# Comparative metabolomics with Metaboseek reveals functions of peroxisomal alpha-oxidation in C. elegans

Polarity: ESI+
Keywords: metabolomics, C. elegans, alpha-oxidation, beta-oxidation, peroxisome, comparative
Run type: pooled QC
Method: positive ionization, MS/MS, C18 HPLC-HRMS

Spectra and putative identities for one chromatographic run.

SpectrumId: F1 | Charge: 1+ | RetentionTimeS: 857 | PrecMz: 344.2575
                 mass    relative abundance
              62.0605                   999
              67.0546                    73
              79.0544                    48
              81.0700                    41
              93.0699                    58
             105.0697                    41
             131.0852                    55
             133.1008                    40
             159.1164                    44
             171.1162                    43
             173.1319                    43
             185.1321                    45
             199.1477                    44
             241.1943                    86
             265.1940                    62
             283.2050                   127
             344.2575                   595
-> NAE 20:6, C22H33NO2, [M+H]+; N-acylethanolamine by its class-specific fragments.
Peaks: 62.0605 C2H8NO+; 67.0546 C5H7+; 79.0544 C6H7+; 81.0700 C6H9+; 93.0699 C7H9+; 105.0697 C8H9+; 131.0852 C10H11+; 133.1008 C10H13+; 159.1164 C12H15+; 171.1162 C13H15+; 173.1319 C13H17+; 185.1321 C14H17+; 199.1477 C15H19+; 241.1943 C18H25+; 265.1940 C20H25+ (C2H9NO2 lost); 283.2050 C20H27O+ (C2H7NO lost); 344.2575 C22H34NO2+ (precursor)

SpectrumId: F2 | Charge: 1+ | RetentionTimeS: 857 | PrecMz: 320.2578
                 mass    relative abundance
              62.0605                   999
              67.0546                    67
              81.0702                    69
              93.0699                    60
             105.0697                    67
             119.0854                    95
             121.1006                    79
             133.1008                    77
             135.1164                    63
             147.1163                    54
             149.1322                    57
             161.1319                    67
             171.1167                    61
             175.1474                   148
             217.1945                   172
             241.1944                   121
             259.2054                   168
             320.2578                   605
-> Level 3: NAE 18:4 | C20H33NO2 | [M+H]+.
Peaks: 62.0605 C2H8NO+; 67.0546 C5H7+; 81.0702 C6H9+; 93.0699 C7H9+; 105.0697 C8H9+; 119.0854 C9H11+; 121.1006 C9H13+; 133.1008 C10H13+; 135.1164 C10H15+; 147.1163 C11H15+; 149.1322 C11H17+; 161.1319 C12H17+; 171.1167 C13H15+; 175.1474 C13H19+; 217.1945 C16H25+; 241.1944 C18H25+ (C2H9NO2 lost); 259.2054 C18H27O+ (C2H7NO lost); 320.2578 C20H34NO2+ (precursor)

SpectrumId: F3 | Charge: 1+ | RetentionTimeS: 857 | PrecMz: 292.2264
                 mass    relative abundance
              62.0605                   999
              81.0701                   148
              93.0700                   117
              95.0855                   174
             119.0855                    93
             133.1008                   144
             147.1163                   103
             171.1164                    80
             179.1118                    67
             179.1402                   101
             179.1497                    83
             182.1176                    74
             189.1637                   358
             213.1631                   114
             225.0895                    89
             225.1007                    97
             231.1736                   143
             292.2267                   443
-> NAE 16:4, C18H29NO2, [M+H]+; N-acylethanolamine by its class-specific fragments.
Peaks: 62.0605 C2H8NO+; 81.0701 C6H9+; 93.0700 C7H9+; 95.0855 C7H11+; 119.0855 C9H11+; 133.1008 C10H13+; 147.1163 C11H15+; 182.1176 C10H16NO2+; 189.1637 C14H21+; 213.1631 C16H21+ (C2H9NO2 lost); 231.1736 C16H23O+ (C2H7NO lost); 292.2267 C18H30NO2+ (precursor)

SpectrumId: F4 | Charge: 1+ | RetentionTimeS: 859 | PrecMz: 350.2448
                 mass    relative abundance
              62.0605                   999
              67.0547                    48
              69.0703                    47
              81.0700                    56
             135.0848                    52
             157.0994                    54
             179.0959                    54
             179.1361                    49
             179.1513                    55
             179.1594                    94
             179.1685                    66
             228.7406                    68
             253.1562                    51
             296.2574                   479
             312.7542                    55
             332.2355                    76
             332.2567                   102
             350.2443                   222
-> No confident match or formula.

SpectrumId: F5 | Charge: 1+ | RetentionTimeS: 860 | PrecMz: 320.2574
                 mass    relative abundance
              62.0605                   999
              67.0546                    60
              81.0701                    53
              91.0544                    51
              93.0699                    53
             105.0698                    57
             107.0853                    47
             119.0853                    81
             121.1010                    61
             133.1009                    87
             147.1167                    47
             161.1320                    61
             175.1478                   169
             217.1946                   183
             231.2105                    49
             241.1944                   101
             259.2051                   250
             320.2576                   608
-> N-acylethanolamine; NAE 18:4; C20H33NO2; [M+H]+.
Peaks: 62.0605 C2H8NO+; 67.0546 C5H7+; 81.0701 C6H9+; 91.0544 C7H7+; 93.0699 C7H9+; 105.0698 C8H9+; 107.0853 C8H11+; 119.0853 C9H11+; 121.1010 C9H13+; 133.1009 C10H13+; 147.1167 C11H15+; 161.1320 C12H17+; 175.1478 C13H19+; 217.1946 C16H25+; 231.2105 C17H27+ (C3H7NO2 lost); 241.1944 C18H25+ (C2H9NO2 lost); 259.2051 C18H27O+ (C2H7NO lost); 320.2576 C20H34NO2+ (precursor)

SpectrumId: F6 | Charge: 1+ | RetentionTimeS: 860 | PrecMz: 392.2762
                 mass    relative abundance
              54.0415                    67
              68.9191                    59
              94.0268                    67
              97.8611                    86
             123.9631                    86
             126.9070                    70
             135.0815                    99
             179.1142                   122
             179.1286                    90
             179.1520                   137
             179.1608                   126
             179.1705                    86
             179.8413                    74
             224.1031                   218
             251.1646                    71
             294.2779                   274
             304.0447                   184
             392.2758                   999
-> No annotation.

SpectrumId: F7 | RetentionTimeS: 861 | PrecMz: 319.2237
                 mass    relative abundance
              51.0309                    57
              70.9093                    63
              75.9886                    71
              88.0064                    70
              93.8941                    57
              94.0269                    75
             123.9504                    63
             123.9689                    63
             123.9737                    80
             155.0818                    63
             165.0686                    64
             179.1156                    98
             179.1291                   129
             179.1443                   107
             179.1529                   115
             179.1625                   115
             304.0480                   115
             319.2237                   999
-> Unassigned.

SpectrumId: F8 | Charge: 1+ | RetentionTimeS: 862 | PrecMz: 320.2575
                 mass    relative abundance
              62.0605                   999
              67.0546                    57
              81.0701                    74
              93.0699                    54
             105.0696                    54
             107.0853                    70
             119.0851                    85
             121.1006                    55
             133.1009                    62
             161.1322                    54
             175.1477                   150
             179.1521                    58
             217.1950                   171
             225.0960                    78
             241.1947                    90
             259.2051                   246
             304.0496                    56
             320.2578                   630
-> Fragments are those of a N-acylethanolamine. Mass fits NAE 18:4, C20H33NO2, as [M+H]+.
Peaks: 62.0605 C2H8NO+; 67.0546 C5H7+; 81.0701 C6H9+; 93.0699 C7H9+; 105.0696 C8H9+; 107.0853 C8H11+; 119.0851 C9H11+; 121.1006 C9H13+; 133.1009 C10H13+; 161.1322 C12H17+; 175.1477 C13H19+; 217.1950 C16H25+; 241.1947 C18H25+ (C2H9NO2 lost); 259.2051 C18H27O+ (C2H7NO lost); 320.2578 C20H34NO2+ (precursor)

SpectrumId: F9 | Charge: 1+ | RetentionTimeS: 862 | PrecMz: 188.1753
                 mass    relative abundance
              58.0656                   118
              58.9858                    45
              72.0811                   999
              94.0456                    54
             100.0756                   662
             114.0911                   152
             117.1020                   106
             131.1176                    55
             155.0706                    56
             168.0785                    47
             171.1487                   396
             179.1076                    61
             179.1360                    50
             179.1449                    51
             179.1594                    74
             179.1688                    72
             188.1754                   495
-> N1-Acetylspermidine, C9H21N3O, [M+H]+, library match (level 2). SMILES CC(=O)NCCCNCCCCN. Class: Carboximidic acids and derivatives.
Peaks: 58.0656 C3H8N+; 72.0811 C4H10N+ from *CCCCN; 100.0756 C5H10NO+ from *CCCNC(C)=O; 114.0911 C6H12NO+ (C3H10N2 lost); 117.1020 C5H13N2O+ from *NCCCNC(C)=O; 131.1176 C6H15N2O+ from *CNCCCNC(C)=O; 171.1487 C9H19N2O+ (NH3 lost); 188.1754 C9H22N3O+ (precursor)

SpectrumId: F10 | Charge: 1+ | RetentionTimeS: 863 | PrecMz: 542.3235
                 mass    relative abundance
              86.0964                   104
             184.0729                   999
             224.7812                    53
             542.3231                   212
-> Lipid: LPC 20:5 (C28H48NO7P, [M+H]+). Double-bond position and branching are not determined.
Peaks: 86.0964 C5H12N+; 184.0729 C5H15NO4P+; 542.3231 C28H49NO7P+ (precursor)

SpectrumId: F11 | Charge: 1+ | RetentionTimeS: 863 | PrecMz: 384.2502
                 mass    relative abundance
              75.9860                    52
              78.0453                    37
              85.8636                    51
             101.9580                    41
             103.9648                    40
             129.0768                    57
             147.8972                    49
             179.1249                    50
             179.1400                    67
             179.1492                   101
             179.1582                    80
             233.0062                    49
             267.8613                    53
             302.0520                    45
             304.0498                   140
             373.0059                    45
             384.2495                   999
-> Not annotated.

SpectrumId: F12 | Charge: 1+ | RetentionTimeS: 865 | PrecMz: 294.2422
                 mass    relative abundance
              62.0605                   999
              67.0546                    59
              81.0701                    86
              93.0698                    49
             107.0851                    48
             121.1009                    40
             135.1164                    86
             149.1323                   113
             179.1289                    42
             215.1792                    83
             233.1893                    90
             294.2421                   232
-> Fragments are those of a N-acylethanolamine. Mass fits NAE 16:3, C18H31NO2, as [M+H]+.
Peaks: 62.0605 C2H8NO+; 67.0546 C5H7+; 81.0701 C6H9+; 93.0698 C7H9+; 107.0851 C8H11+; 121.1009 C9H13+; 135.1164 C10H15+; 149.1323 C11H17+; 215.1792 C16H23+ (C2H9NO2 lost); 233.1893 C16H25O+ (C2H7NO lost); 294.2421 C18H32NO2+ (precursor)

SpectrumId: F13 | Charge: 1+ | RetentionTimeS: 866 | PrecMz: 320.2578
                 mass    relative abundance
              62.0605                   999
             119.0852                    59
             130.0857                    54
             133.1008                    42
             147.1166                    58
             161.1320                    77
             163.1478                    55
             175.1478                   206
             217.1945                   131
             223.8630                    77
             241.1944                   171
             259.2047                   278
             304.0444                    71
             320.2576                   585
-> NAE 18:4, C20H33NO2, [M+H]+; N-acylethanolamine by its class-specific fragments.
Peaks: 62.0605 C2H8NO+; 119.0852 C9H11+; 130.0857 C6H12NO2+; 133.1008 C10H13+; 147.1166 C11H15+; 161.1320 C12H17+; 163.1478 C12H19+; 175.1478 C13H19+; 217.1945 C16H25+; 241.1944 C18H25+ (C2H9NO2 lost); 259.2047 C18H27O+ (C2H7NO lost); 320.2576 C20H34NO2+ (precursor)

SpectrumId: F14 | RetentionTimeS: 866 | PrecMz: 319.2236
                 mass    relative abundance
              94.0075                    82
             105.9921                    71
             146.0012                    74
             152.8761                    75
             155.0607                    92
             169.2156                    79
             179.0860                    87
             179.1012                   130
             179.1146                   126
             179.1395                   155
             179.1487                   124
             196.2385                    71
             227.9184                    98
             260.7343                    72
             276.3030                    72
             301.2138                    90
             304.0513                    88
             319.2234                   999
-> No confident match or formula.

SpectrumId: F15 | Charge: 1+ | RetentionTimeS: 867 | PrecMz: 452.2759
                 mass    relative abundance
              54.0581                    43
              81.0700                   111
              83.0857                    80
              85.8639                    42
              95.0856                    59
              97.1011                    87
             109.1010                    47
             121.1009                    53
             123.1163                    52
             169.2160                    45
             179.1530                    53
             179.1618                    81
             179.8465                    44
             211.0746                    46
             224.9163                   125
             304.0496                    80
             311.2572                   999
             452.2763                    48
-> lysophosphatidylethanolamine; LPE 16:1; C21H42NO7P; [M+H]+. The chain is known only by its carbons and double bonds.
Peaks: 81.0700 C6H9+; 83.0857 C6H11+; 95.0856 C7H11+; 97.1011 C7H13+; 109.1010 C8H13+; 121.1009 C9H13+; 123.1163 C9H15+; 211.0746 C14H11O2+; 311.2572 C19H35O3+; 452.2763 C21H43NO7P+ (precursor)

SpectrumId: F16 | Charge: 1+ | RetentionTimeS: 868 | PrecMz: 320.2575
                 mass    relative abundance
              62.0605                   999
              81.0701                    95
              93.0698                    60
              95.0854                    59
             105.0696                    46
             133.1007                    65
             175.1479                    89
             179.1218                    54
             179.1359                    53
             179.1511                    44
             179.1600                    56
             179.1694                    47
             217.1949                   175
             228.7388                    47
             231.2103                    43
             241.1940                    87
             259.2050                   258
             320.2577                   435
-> N-acylethanolamine; NAE 18:4; C20H33NO2; [M+H]+.
Peaks: 62.0605 C2H8NO+; 81.0701 C6H9+; 93.0698 C7H9+; 95.0854 C7H11+; 105.0696 C8H9+; 133.1007 C10H13+; 175.1479 C13H19+; 217.1949 C16H25+; 231.2103 C17H27+ (C3H7NO2 lost); 241.1940 C18H25+ (C2H9NO2 lost); 259.2050 C18H27O+ (C2H7NO lost); 320.2577 C20H34NO2+ (precursor)

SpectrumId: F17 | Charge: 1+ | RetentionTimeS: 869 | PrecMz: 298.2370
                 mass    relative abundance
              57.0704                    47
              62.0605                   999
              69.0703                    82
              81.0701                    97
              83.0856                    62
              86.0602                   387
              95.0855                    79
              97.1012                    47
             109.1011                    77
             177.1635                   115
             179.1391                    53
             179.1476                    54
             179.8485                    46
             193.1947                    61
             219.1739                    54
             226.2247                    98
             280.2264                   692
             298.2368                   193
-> Composition C17H32NO3+; not identified further. Confidence 0.99.
Peaks: 57.0704 C4H9+; 62.0605 C2H8NO+; 69.0703 C5H9+; 81.0701 C6H9+; 83.0856 C6H11+; 86.0602 C4H8NO+; 95.0855 C7H11+; 97.1012 C7H13+; 109.1011 C8H13+; 177.1635 C13H21+; 193.1947 C14H25+; 219.1739 C15H23O+ (C2H9NO2 lost); 280.2264 C17H30NO2+ (H2O lost); 298.2368 C17H32NO3+ (precursor)

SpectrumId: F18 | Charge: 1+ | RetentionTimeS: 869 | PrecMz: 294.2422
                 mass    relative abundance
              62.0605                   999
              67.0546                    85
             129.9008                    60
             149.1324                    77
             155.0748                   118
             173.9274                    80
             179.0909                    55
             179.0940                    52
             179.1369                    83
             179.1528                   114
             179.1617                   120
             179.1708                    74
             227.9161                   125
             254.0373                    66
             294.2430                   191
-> Level 3: NAE 16:3 | C18H31NO2 | [M+H]+.
Peaks: 62.0605 C2H8NO+; 67.0546 C5H7+; 149.1324 C11H17+; 294.2430 C18H32NO2+ (precursor)

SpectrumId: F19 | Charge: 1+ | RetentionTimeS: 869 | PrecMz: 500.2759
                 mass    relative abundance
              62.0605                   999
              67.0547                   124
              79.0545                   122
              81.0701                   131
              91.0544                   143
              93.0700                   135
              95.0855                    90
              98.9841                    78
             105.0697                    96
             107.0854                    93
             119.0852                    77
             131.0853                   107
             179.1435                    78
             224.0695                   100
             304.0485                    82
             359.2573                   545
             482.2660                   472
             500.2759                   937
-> Fragments are those of a lysophosphatidylethanolamine. Mass fits LPE 20:5, C25H42NO7P, as [M+H]+.
Peaks: 62.0605 C2H8NO+; 67.0547 C5H7+; 79.0545 C6H7+; 81.0701 C6H9+; 91.0544 C7H7+; 93.0700 C7H9+; 95.0855 C7H11+; 98.9841 H4O4P+; 105.0697 C8H9+; 107.0854 C8H11+; 119.0852 C9H11+; 131.0853 C10H11+; 179.1435 C12H19O+; 224.0695 C14H10NO2+; 359.2573 C23H35O3+; 482.2660 C25H41NO6P+ (H2O lost); 500.2759 C25H43NO7P+ (precursor)

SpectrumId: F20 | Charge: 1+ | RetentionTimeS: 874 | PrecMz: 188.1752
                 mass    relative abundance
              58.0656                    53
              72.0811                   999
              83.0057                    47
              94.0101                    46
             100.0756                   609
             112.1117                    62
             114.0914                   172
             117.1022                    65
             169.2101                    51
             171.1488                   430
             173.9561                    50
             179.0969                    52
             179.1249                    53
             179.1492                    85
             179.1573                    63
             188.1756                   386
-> Neutral formula C9H21N3O ([M+H]+); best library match N1-Acetylspermidine, SMILES CC(=O)NCCCNCCCCN. Belongs to Organic acids and derivatives / Carboximidic acids and derivatives.
Peaks: 58.0656 C3H8N+; 72.0811 C4H10N+ from *CCCCN; 100.0756 C5H10NO+ from *CCCNC(C)=O; 112.1117 C7H14N+ (C2H8N2O lost); 114.0914 C6H12NO+ (C3H10N2 lost); 117.1022 C5H13N2O+ from *NCCCNC(C)=O; 171.1488 C9H19N2O+ (NH3 lost); 188.1756 C9H22N3O+ (precursor)

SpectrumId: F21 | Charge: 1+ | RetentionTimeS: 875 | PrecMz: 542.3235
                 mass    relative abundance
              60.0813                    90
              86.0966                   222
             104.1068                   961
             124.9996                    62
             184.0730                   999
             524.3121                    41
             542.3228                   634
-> lysophosphatidylcholine; LPC 20:5; C28H48NO7P; [M+H]+.
Peaks: 60.0813 C3H10N+; 86.0966 C5H12N+; 104.1068 C5H14NO+; 124.9996 C2H6O4P+; 184.0730 C5H15NO4P+; 524.3121 C28H47NO6P+ (H2O lost); 542.3228 C28H49NO7P+ (precursor)

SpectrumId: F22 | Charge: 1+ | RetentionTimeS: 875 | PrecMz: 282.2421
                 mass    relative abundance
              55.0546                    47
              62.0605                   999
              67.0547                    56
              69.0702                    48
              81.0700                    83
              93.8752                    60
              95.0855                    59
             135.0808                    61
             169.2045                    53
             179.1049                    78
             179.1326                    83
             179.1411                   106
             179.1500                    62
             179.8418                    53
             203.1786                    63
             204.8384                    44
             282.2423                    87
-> Fragments are those of a N-acylethanolamine. Mass fits NAE 15:2, C17H31NO2, as [M+H]+.
Peaks: 55.0546 C4H7+; 62.0605 C2H8NO+; 67.0547 C5H7+; 69.0702 C5H9+; 81.0700 C6H9+; 95.0855 C7H11+; 135.0808 C9H11O+; 203.1786 C15H23+ (C2H9NO2 lost); 282.2423 C17H32NO2+ (precursor)

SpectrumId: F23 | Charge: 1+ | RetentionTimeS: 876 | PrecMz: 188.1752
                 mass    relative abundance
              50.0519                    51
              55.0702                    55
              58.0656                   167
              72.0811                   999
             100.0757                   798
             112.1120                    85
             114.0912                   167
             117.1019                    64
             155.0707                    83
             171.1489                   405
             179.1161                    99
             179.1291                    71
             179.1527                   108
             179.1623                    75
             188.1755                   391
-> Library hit: N1-Acetylspermidine; C9H21N3O; [M+H]+; CC(=O)NCCCNCCCCN. Belongs to Carboximidic acids and derivatives.
Peaks: 58.0656 C3H8N+; 72.0811 C4H10N+ from *CCCCN; 100.0757 C5H10NO+ from *CCCNC(C)=O; 112.1120 C7H14N+ (C2H8N2O lost); 114.0912 C6H12NO+ (C3H10N2 lost); 117.1019 C5H13N2O+ from *NCCCNC(C)=O; 171.1489 C9H19N2O+ (NH3 lost); 188.1755 C9H22N3O+ (precursor)

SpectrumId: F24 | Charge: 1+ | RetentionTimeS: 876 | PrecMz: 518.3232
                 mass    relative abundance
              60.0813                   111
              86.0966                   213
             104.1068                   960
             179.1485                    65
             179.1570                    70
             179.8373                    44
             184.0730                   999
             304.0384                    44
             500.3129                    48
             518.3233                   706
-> Level 3: LPC 18:3 | C26H48NO7P | [M+H]+.
Peaks: 60.0813 C3H10N+; 86.0966 C5H12N+; 104.1068 C5H14NO+; 184.0730 C5H15NO4P+; 500.3129 C26H47NO6P+ (H2O lost); 518.3233 C26H49NO7P+ (precursor)

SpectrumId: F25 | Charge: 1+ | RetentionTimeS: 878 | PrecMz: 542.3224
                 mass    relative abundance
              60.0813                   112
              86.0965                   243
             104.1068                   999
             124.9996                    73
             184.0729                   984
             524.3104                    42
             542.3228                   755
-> Fragments are those of a lysophosphatidylcholine. Mass fits LPC 20:5, C28H48NO7P, as [M+H]+.
Peaks: 60.0813 C3H10N+; 86.0965 C5H12N+; 104.1068 C5H14NO+; 124.9996 C2H6O4P+; 184.0729 C5H15NO4P+; 542.3228 C28H49NO7P+ (precursor)

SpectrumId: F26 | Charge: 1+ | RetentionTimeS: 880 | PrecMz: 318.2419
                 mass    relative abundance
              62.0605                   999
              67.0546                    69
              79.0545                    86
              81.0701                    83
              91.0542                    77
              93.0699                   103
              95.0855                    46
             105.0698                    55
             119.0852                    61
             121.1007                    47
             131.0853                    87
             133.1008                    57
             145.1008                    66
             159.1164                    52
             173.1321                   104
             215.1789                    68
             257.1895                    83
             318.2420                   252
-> Level 3: NAE 18:5 | C20H31NO2 | [M+H]+.
Peaks: 62.0605 C2H8NO+; 67.0546 C5H7+; 79.0545 C6H7+; 81.0701 C6H9+; 91.0542 C7H7+; 93.0699 C7H9+; 95.0855 C7H11+; 105.0698 C8H9+; 119.0852 C9H11+; 121.1007 C9H13+; 131.0853 C10H11+; 133.1008 C10H13+; 145.1008 C11H13+; 159.1164 C12H15+; 173.1321 C13H17+; 215.1789 C16H23+; 257.1895 C18H25O+ (C2H7NO lost); 318.2420 C20H32NO2+ (precursor)

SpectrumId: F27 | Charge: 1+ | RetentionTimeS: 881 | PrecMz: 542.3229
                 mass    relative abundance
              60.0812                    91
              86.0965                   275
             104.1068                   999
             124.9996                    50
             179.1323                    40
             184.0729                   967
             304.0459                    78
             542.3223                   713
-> LPC 20:5, C28H48NO7P, [M+H]+; lysophosphatidylcholine by its class-specific fragments.
Peaks: 60.0812 C3H10N+; 86.0965 C5H12N+; 104.1068 C5H14NO+; 124.9996 C2H6O4P+; 184.0729 C5H15NO4P+; 542.3223 C28H49NO7P+ (precursor)

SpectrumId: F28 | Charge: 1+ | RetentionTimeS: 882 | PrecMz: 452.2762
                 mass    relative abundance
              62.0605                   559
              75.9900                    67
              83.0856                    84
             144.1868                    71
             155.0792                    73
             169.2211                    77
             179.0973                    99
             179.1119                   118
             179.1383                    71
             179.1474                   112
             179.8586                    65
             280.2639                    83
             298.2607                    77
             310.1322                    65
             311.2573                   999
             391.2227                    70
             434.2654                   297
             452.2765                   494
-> Fragments are those of a lysophosphatidylethanolamine. Mass fits LPE 16:1, C21H42NO7P, as [M+H]+.
Peaks: 62.0605 C2H8NO+; 83.0856 C6H11+; 280.2639 C18H34NO+; 311.2573 C19H35O3+; 391.2227 C19H36O6P+ (C2H7NO lost); 434.2654 C21H41NO6P+ (H2O lost); 452.2765 C21H43NO7P+ (precursor)

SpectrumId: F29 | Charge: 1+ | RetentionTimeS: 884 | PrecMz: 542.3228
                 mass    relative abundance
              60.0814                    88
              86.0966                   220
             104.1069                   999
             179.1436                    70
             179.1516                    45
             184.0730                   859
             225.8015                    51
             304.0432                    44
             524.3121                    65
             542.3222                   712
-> LPC 20:5, C28H48NO7P, [M+H]+; lysophosphatidylcholine by its class-specific fragments.
Peaks: 60.0814 C3H10N+; 86.0966 C5H12N+; 104.1069 C5H14NO+; 179.1436 C12H19O+; 184.0730 C5H15NO4P+; 524.3121 C28H47NO6P+ (H2O lost); 542.3222 C28H49NO7P+ (precursor)
